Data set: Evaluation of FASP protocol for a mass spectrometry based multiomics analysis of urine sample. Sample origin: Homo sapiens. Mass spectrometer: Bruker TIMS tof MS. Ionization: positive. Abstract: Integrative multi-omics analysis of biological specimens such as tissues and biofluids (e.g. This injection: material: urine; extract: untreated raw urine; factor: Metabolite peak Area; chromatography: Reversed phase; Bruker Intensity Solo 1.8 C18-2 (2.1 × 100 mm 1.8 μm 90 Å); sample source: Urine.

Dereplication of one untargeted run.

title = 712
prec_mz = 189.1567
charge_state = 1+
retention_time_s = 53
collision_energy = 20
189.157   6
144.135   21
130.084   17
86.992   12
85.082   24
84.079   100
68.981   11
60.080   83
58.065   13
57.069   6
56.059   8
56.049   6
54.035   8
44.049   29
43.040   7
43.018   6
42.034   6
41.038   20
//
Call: Composition C9H21N2O2+; not identified further. Likely class: Carboxylic acids and derivatives.
Peak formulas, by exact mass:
- 41.038 = C3H5+
- 42.034 = C2H4N+
- 43.018 = C2H3O+
- 44.049 = C2H6N+
- 54.035 = C3H4N+
- 56.049 = C3H6N+
- 57.069 = C4H9+
- 58.065 = C3H8N+
- 60.080 = C3H10N+
- 84.079 = C5H10N+
- 130.084 = C6H12NO2+ (C3H9N lost)
- 189.157 = C9H21N2O2+ precursor

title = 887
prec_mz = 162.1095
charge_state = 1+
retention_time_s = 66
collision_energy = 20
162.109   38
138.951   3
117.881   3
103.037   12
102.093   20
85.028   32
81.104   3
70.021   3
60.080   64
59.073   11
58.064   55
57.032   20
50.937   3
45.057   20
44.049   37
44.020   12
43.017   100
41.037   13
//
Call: Composition C7H16NO3+; not identified further.
Peak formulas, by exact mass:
- 41.037 = C3H5+
- 43.017 = C2H3O+
- 44.049 = C2H6N+
- 57.032 = C3H5O+
- 58.064 = C3H8N+
- 60.080 = C3H10N+
- 85.028 = C4H5O2+ (C3H11NO lost)
- 103.037 = C4H7O3+ (C3H9N lost)

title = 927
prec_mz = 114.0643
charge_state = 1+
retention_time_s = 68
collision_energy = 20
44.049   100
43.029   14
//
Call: Composition C4H8N3O+; not identified further. Possibly formed in the source.
Peak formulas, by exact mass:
- 44.049 = C2H6N+ (C2H2N2O lost)

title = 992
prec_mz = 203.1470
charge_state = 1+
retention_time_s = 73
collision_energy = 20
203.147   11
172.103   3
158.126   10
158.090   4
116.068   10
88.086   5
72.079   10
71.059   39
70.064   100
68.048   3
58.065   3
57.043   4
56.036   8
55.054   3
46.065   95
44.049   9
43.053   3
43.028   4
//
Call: Ion C8H19N4O2+, likely [M+H]+ of C8H18N4O2; structure open. Likely class: Carboxylic acids and derivatives.
Peak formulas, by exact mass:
- 44.049 = C2H6N+
- 46.065 = C2H8N+
- 57.043 = C2H5N2+
- 70.064 = C4H8N+
- 71.059 = C3H7N2+
- 72.079 = C4H10N+
- 88.086 = C3H10N3+
- 158.090 = C6H12N3O2+ (C2H7N lost)
- 158.126 = C7H16N3O+ (CH3NO lost)
- 203.147 = C8H19N4O2+ precursor
Possible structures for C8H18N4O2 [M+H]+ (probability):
- CN(C)NC=NC(CCCN)C(=O)O, p=0.07
- N,N-dimethylarginine, [H]N=C(NCCCC(N)C(=O)O)N(C)C, p=0.05
- something else, p=0.88

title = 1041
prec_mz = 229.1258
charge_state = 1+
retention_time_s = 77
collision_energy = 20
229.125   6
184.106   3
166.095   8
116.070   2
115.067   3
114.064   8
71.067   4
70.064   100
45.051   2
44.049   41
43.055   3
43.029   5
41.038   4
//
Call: Ion C9H17N4O3+, likely [M+H]+ of C9H16N4O3; structure open. Likely class: Carboxylic acids and derivatives.
Peak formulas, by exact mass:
- 44.049 = C2H6N+
- 70.064 = C4H8N+
- 114.064 = C4H8N3O+
- 166.095 = C8H12N3O+ (CH5NO2 lost)
Possible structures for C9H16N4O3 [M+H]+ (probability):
- CC1NC(=NCCCC(N)C(=O)O)N=C1O, p=0.23
- CN1CC(=O)NC1=NCCCC(N)C(=O)O (in silico), p=0.05
- CC1N=C(NC(CCCN)C(=O)O)NC1=O, p=0.04
- something else, p=0.68

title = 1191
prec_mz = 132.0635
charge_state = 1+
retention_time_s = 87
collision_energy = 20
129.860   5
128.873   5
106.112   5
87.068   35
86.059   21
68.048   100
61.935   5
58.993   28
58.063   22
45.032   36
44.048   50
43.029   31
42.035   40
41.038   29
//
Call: Composition C5H10NO3+; not identified further.
Peak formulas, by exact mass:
- 41.038 = C3H5+ (C2H5NO3 lost)
- 42.035 = C2H4N+ (C3H6O3 lost)
- 44.048 = C2H6N+ (C3H4O3 lost)
- 45.032 = C2H5O+ (C3H5NO2 lost)
- 58.063 = C3H8N+ (C2H2O3 lost)
- 68.048 = C4H6N+ (CH2O2 + H2O lost)
- 86.059 = C4H8NO+ (CH2O2 lost)
Possible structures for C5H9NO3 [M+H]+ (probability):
- 4-hydroxyproline, O=C(O)C1CC(O)CN1, p=0.19
- something else, p=0.81

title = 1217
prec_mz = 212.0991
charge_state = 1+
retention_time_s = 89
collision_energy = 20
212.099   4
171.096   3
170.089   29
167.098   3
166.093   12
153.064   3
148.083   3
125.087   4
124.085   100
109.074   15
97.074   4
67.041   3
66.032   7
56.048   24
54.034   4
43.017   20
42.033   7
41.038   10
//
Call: Ion C9H14N3O3+, likely [M+H]+ of C9H13N3O3; structure open. Likely class: Carboxylic acids and derivatives.
Peak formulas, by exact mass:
- 41.038 = C3H5+
- 42.033 = C2H4N+
- 43.017 = C2H3O+
- 56.048 = C3H6N+
- 66.032 = C4H4N+
- 109.074 = C6H9N2+
- 124.085 = C6H10N3+ (C3H4O3 lost)
Possible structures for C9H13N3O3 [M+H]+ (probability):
- N-Acetyl-1-methyl-histidine, CC(=O)NC(Cc1cn(C)cn1)C(=O)O, p=0.33
- N-Acetyl-3-methylhistidine, CC(=O)NC(Cc1cncn1C)C(=O)O, p=0.04
- something else, p=0.63

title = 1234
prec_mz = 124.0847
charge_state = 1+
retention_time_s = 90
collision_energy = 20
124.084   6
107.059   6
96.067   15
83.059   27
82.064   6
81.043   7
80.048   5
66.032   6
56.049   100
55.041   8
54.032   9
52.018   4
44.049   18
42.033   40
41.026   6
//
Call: Composition C6H10N3+; not identified further. Co-elutes with 1217, which gives this ion as a fragment: possibly formed in the source.
Peak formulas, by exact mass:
- 42.033 = C2H4N+ (C4H6N2 lost)
- 44.049 = C2H6N+ (C4H4N2 lost)
- 54.032 = C3H4N+ (C3H6N2 lost)
- 56.049 = C3H6N+ (C3H4N2 lost)
- 66.032 = C4H4N+ (C2H6N2 lost)
- 80.048 = C5H6N+ (CH4N2 lost)
- 81.043 = C4H5N2+ (C2H5N lost)
- 82.064 = C5H8N+ (CH2N2 lost)
- 83.059 = C4H7N2+ (C2H3N lost)
- 107.059 = C6H7N2+ (NH3 lost)
- 124.084 = C6H10N3+ precursor

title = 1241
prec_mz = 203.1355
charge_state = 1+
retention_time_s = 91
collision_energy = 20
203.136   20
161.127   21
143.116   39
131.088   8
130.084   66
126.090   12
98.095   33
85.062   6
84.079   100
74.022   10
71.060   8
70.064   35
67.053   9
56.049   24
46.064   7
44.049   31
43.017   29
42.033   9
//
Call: Ion C9H19N2O3+, likely [M+H]+ of C9H18N2O3; structure open. Likely class: Carboxylic acids and derivatives.
Peak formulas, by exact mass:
- 42.033 = C2H4N+
- 43.017 = C2H3O+
- 44.049 = C2H6N+
- 46.064 = C2H8N+
- 56.049 = C3H6N+
- 67.053 = C5H7+
- 70.064 = C4H8N+
- 71.060 = C3H7N2+
- 74.022 = C2H4NO2+
- 84.079 = C5H10N+
- 98.095 = C6H12N+
- 126.090 = C7H12NO+ (C2H7NO2 lost)
- 130.084 = C6H12NO2+ (C3H7NO lost)
- 143.116 = C7H15N2O+ (C2H4O2 lost)
- 161.127 = C7H17N2O2+ (C2H2O lost)
- 203.136 = C9H19N2O3+ precursor
Possible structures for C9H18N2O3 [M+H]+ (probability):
- N2-acetyl,N6-methyllysine, CNCCCCC(NC(C)=O)C(=O)O, p=0.21
- something else, p=0.79

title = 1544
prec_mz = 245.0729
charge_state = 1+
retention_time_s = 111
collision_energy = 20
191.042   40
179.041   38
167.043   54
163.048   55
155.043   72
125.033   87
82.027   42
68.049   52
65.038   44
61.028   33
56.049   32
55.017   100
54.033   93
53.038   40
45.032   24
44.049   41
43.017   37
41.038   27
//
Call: Ion C9H13N2O6+, likely [M+H]+ of C9H12N2O6; structure open.
Peak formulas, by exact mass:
- 41.038 = C3H5+
- 43.017 = C2H3O+
- 44.049 = C2H6N+
- 45.032 = C2H5O+
- 53.038 = C4H5+
- 54.033 = C3H4N+
- 55.017 = C3H3O+
- 56.049 = C3H6N+
- 61.028 = C2H5O2+
- 65.038 = C5H5+
- 68.049 = C4H6N+
- 82.027 = C4H4NO+
- 125.033 = C5H5N2O2+
- 155.043 = C6H7N2O3+ (C3H6O3 lost)
- 163.048 = C8H7N2O2+ (CH6O4 lost)
- 167.043 = C7H7N2O3+ (C2H6O3 lost)
Possible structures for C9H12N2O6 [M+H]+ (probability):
- Pseudouridine, O=c1[nH]cc(C2OC(CO)C(O)C2O)c(=O)[nH]1, p=0.34
- 5-(3,4,5-trihydroxyoxan-2-yl)-1H-pyrimidine-2,4-dione, O=c1[nH]cc(C2OCC(O)C(O)C2O)c(=O)[nH]1, p=0.07
- O=C1C=NC(C2OC(CO)C(O)C2O)C(=O)N1, p=0.05
- O=C1N=NC=C1C1OC(CO)C(O)C(O)C1O, p=0.04
- O=c1cc(C2OC(CO)C(O)C2O)[nH]c(=O)[nH]1, p=0.03
- something else, p=0.47

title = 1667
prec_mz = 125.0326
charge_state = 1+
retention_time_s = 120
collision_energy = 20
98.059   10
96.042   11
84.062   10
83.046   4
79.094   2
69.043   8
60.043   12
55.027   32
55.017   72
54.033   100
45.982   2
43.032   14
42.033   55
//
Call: Composition C5H5N2O2+; not identified further.
Peak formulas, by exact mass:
- 42.033 = C2H4N+ (C3HNO2 lost)
- 54.033 = C3H4N+ (C2HNO2 lost)
- 55.017 = C3H3O+ (C2H2N2O lost)
- 55.027 = C2H3N2+ (C3H2O2 lost)
- 69.043 = C3H5N2+ (C2O2 lost)

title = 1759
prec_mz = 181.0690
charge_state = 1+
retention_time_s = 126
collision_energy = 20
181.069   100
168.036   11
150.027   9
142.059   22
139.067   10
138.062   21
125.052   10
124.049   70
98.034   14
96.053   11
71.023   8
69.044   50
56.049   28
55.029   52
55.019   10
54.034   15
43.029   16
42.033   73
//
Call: Ion C7H9N4O2+, likely [M+H]+ of C7H8N4O2; structure open.
Peak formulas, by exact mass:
- 42.033 = C2H4N+
- 54.034 = C3H4N+
- 55.019 = C3H3O+
- 55.029 = C2H3N2+
- 56.049 = C3H6N+
- 69.044 = C3H5N2+
- 71.023 = C2H3N2O+
- 98.034 = C3H4N3O+ (C4H5NO lost)
- 124.049 = C5H6N3O+ (C2H3NO lost)
- 142.059 = C5H8N3O2+ (C2HN lost)
- 150.027 = C6H4N3O2+ (CH5N lost)
- 181.069 = C7H9N4O2+ precursor
Possible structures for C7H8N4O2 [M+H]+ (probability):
- 1,8-dimethyl-3,7-dihydropurine-2,6-dione, Cc1nc2[nH]c(=O)n(C)c(=O)c2[nH]1, p=0.16
- 3,6-dimethyl-7,9-dihydropurine-2,8-dione, Cc1nc(=O)n(C)c2[nH]c(=O)[nH]c12, p=0.13
- Paraxanthine, Cn1c(O)nc2ncn(C)c2c1=O, p=0.12
- 1,7-dimethyl-9H-purine-6,8-dione, Cn1cnc2[nH]c(=O)n(C)c2c1=O, p=0.06
- something else, p=0.53

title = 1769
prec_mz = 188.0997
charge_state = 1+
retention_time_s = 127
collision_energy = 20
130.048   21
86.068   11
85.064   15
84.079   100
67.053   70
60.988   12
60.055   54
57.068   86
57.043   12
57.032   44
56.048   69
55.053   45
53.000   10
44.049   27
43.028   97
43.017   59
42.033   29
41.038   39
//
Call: Ion C7H14N3O3+, likely [M+H]+ of C7H13N3O3; structure open.
Peak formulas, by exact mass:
- 41.038 = C3H5+
- 42.033 = C2H4N+
- 43.017 = C2H3O+
- 44.049 = C2H6N+
- 53.000 = C3HO+
- 55.053 = C4H7+
- 56.048 = C3H6N+
- 57.043 = C2H5N2+
- 57.068 = C4H9+
- 67.053 = C5H7+
- 84.079 = C5H10N+
- 85.064 = C5H9O+
- 130.048 = C5H8NO3+ (C2H6N2 lost)
Possible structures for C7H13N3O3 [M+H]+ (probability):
- 6-(diaminomethylideneamino)-2-oxohexanoic acid, NC(N)=NCCCCC(=O)C(=O)O, p=0.22
- 5-guanidino-3-methyl-2-oxopentanoic acid, CC(CCNC(=N)N)C(=O)C(=O)O, p=0.14
- something else, p=0.64

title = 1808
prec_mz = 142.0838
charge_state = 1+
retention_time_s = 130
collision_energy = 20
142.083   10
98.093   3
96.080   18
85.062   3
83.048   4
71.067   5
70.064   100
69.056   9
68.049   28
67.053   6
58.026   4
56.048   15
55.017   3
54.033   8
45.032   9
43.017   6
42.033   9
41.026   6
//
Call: Composition C7H12NO2+; not identified further.
Peak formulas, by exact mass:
- 42.033 = C2H4N+
- 43.017 = C2H3O+ (C5H9NO lost)
- 45.032 = C2H5O+ (C5H7NO lost)
- 54.033 = C3H4N+ (C4H8O2 lost)
- 56.048 = C3H6N+ (C4H6O2 lost)
- 67.053 = C5H7+ (C2H5NO2 lost)
- 68.049 = C4H6N+ (C3H6O2 lost)
- 70.064 = C4H8N+ (C3H4O2 lost)
- 96.080 = C6H10N+ (CH2O2 lost)

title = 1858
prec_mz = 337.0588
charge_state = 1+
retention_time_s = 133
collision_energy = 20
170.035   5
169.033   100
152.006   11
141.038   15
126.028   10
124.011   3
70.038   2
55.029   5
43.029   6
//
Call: Composition C10H9N8O6+; not identified further.
Peak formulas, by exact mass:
- 55.029 = C2H3N2+

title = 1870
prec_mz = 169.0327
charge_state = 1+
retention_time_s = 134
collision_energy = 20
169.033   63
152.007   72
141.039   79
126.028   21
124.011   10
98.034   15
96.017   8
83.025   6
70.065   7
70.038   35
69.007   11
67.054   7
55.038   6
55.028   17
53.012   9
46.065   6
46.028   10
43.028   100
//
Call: Composition C5H5N4O3+; not identified further.
Peak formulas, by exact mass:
- 53.012 = C2HN2+
- 55.028 = C2H3N2+
- 69.007 = C2HN2O+
- 83.025 = C3H3N2O+ (C2H2N2O2 lost)
- 96.017 = C3H2N3O+ (C2H3NO2 lost)
- 98.034 = C3H4N3O+ (C2HNO2 lost)
- 126.028 = C4H4N3O2+ (HNCO lost)
- 141.039 = C4H5N4O2+ (CO lost)
- 169.033 = C5H5N4O3+ precursor

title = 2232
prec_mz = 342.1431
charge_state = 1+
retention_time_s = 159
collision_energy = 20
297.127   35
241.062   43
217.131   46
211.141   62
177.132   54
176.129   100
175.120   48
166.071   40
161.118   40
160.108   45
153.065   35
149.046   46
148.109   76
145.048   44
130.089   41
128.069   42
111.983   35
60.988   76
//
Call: No annotation.

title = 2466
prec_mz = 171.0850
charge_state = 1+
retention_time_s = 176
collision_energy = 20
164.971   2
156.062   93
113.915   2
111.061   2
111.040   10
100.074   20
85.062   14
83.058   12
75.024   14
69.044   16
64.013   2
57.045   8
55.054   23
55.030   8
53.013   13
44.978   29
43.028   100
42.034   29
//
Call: Composition C6H11N4O2+; not identified further.
Peak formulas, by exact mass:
- 42.034 = C2H4N+
- 53.013 = C2HN2+
- 55.030 = C2H3N2+
- 55.054 = C4H7+
- 57.045 = C2H5N2+
- 69.044 = C3H5N2+
- 100.074 = C5H10NO+ (CHN3O lost)

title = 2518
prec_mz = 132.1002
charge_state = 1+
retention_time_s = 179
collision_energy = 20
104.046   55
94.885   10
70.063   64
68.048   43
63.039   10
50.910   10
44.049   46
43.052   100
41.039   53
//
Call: Ion C6H14NO2+, likely [M+H]+ of C6H13NO2; structure open.
Peak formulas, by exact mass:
- 41.039 = C3H5+ (C3H9NO2 lost)
- 43.052 = C3H7+ (C3H7NO2 lost)
- 44.049 = C2H6N+ (C4H8O2 lost)
- 68.048 = C4H6N+ (C2H8O2 lost)
- 70.063 = C4H8N+ (C2H6O2 lost)
Possible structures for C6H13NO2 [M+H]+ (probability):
- Leucine, CC(C)CC(N)C(=O)O, p=0.35
- something else, p=0.65

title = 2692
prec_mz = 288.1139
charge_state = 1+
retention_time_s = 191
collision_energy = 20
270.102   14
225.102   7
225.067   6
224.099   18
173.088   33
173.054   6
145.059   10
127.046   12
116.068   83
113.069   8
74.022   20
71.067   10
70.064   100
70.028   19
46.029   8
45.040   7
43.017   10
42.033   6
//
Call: Ion C11H18N3O6+, likely [M+H]+ of C11H17N3O6; structure open.
Peak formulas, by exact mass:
- 42.033 = C2H4N+
- 43.017 = C2H3O+
- 46.029 = CH4NO+
- 70.028 = C3H4NO+
- 70.064 = C4H8N+
- 74.022 = C2H4NO2+
- 113.069 = C5H9N2O+
- 145.059 = C5H9N2O3+
- 173.054 = C6H9N2O4+
Possible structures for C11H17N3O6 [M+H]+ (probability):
- Asp-Gly-Pro, NC(CC(=O)O)C(=O)NCC(=O)N1CCCC1C(=O)O, p=0.22
- NC(CC(=O)NCC(=O)N1CCCC1C(=O)O)C(=O)O (in silico), p=0.14
- something else, p=0.64

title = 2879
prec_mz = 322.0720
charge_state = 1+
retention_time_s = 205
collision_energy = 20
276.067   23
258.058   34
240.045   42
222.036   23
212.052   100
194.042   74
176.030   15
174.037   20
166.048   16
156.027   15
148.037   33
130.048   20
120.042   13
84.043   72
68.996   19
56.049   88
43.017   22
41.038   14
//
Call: Ion C11H16NO10+, likely [M+H]+ of C11H15NO10; structure open. Likely class: Carboxylic acids and derivatives.
Peak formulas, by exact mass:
- 41.038 = C3H5+
- 43.017 = C2H3O+
- 56.049 = C3H6N+
- 68.996 = C3HO2+
- 84.043 = C4H6NO+
- 120.042 = C7H6NO+
- 130.048 = C5H8NO3+
- 148.037 = C8H6NO2+
- 156.027 = C6H6NO4+
- 166.048 = C8H8NO3+
- 174.037 = C6H8NO5+
- 258.058 = C10H12NO7+ (CH2O2 + H2O lost)
- 276.067 = C10H14NO8+ (CH2O2 lost)
Possible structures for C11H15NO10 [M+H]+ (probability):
- O=C(O)CCC(NC(=O)CC(O)(CC(=O)O)C(=O)O)C(=O)O, p=0.10
- O=C(O)CCC(NC(=O)C(O)(CC(=O)O)CC(=O)O)C(=O)O, p=0.07
- something else, p=0.83

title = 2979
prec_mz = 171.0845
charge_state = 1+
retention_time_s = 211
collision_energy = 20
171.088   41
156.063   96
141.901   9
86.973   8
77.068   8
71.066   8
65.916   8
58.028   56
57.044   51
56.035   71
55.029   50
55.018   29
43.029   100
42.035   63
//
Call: Composition C6H11N4O2+; not identified further. Likely class: Diazines.
Peak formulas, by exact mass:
- 42.035 = C2H4N+
- 55.018 = C3H3O+
- 55.029 = C2H3N2+
- 57.044 = C2H5N2+
- 58.028 = C2H4NO+
- 171.088 = C6H11N4O2+ precursor

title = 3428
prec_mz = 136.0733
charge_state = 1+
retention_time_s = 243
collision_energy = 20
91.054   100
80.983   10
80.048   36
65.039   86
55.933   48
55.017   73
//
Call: Composition C8H10NO+; not identified further.
Peak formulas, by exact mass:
- 55.017 = C3H3O+ (C5H7N lost)
- 65.039 = C5H5+ (C3H5NO lost)
- 80.048 = C5H6N+ (C3H4O lost)
- 91.054 = C7H7+ (CH3NO lost)

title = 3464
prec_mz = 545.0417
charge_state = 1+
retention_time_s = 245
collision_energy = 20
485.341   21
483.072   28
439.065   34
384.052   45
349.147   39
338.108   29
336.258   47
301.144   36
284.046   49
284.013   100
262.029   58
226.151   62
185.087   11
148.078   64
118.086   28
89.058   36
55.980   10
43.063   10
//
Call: Composition C18H22N2NaO12S2+; not identified further. This ion alone may not settle the call.
Peak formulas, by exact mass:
- 89.058 = C4H9O2+
- 118.086 = C5H12NO2+
- 148.078 = C6H14NOS+
- 338.108 = C12H20NO10+

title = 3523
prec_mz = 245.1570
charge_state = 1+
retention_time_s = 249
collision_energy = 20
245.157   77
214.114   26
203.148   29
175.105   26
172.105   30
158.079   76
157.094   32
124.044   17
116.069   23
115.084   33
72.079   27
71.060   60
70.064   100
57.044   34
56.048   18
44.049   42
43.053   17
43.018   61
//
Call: Ion C10H21N4O3+, likely [M+H]+ of C10H20N4O3; structure open. Likely class: Carboxylic acids and derivatives.
Peak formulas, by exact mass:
- 43.018 = C2H3O+
- 43.053 = C3H7+
- 44.049 = C2H6N+
- 56.048 = C3H6N+
- 57.044 = C2H5N2+
- 70.064 = C4H8N+
- 71.060 = C3H7N2+
- 72.079 = C4H10N+
- 115.084 = C5H11N2O+
- 203.148 = C8H19N4O2+ (C2H2O lost)
- 245.157 = C10H21N4O3+ precursor
Possible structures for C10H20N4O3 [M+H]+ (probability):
- CN=C(NC)NCCCC(NC(C)=O)C(=O)O (in silico), p=0.21
- something else, p=0.79

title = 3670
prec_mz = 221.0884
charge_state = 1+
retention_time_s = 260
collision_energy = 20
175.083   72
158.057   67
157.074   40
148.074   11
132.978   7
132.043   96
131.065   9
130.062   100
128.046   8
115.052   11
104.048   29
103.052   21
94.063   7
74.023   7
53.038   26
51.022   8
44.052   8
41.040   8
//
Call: Ion C11H13N2O3+, likely [M+H]+ of C11H12N2O3; structure open. Likely class: Indoles and derivatives.
Peak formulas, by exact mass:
- 41.040 = C3H5+
- 51.022 = C4H3+
- 53.038 = C4H5+
- 74.023 = C2H4NO2+
- 94.063 = C6H8N+
- 104.048 = C7H6N+
- 115.052 = C9H7+
- 132.043 = C8H6NO+ (C3H7NO2 lost)
- 148.074 = C9H10NO+ (C2H3NO2 lost)
- 157.074 = C10H9N2+ (CH2O2 + H2O lost)
Possible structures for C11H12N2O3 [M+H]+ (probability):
- Oxindolylalanine, NC(CC1C(=O)Nc2ccccc21)C(=O)O, p=0.39
- 2-amino-3-(3-hydroxyindol-3-yl)propanoic acid, NC(CC1(O)C=Nc2ccccc21)C(=O)O, p=0.05
- 2-(3-amino-2-oxo-3,4-dihydro-1H-quinolin-4-yl)acetic acid, NC1C(=O)Nc2ccccc2C1CC(=O)O, p=0.04
- NC1CC2(O)C(O)c3ccccc3N2C1=O (in silico), p=0.03
- something else, p=0.49

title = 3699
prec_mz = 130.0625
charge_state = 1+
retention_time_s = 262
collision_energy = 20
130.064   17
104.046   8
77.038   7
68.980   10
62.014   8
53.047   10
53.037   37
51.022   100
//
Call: Composition C9H8N+; not identified further.
Peak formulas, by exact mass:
- 51.022 = C4H3+ (C5H5N lost)
- 53.037 = C4H5+ (C5H3N lost)
- 77.038 = C6H5+ (C3H3N lost)
- 130.064 = C9H8N+ precursor

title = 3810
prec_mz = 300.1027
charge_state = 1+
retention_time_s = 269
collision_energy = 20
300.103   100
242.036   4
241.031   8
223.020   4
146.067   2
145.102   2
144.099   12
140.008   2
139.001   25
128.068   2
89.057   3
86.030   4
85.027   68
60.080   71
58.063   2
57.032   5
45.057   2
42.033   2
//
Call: Ion C13H18NO7+, likely [M+H]+ of C13H17NO7; structure open.
Peak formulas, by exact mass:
- 57.032 = C3H5O+
- 60.080 = C3H10N+
- 85.027 = C4H5O2+
- 223.020 = C10H7O6+ (C3H11NO lost)
- 241.031 = C10H9O7+ (C3H9N lost)
- 300.103 = C13H18NO7+ precursor

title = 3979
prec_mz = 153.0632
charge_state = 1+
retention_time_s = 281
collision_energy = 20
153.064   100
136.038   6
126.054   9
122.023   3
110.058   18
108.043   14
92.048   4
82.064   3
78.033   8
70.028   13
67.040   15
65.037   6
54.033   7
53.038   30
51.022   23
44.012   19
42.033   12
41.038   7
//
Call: Composition C7H9N2O2+; not identified further.
Peak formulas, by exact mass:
- 41.038 = C3H5+
- 42.033 = C2H4N+
- 44.012 = CH2NO+
- 51.022 = C4H3+
- 53.038 = C4H5+
- 54.033 = C3H4N+ (C4H5NO2 lost)
- 65.037 = C5H5+ (C2H4N2O2 lost)
- 70.028 = C3H4NO+ (C4H5NO lost)
- 78.033 = C5H4N+ (C2H5NO2 lost)
- 82.064 = C5H8N+ (C2HNO2 lost)
- 92.048 = C6H6N+ (CH3NO2 lost)
- 108.043 = C6H6NO+ (CH3NO lost)
- 110.058 = C6H8NO+ (HNCO lost)
- 122.023 = C6H4NO2+ (CH5N lost)
- 126.054 = C6H8NO2+ (HCN lost)
- 136.038 = C7H6NO2+ (NH3 lost)
- 153.064 = C7H9N2O2+ precursor
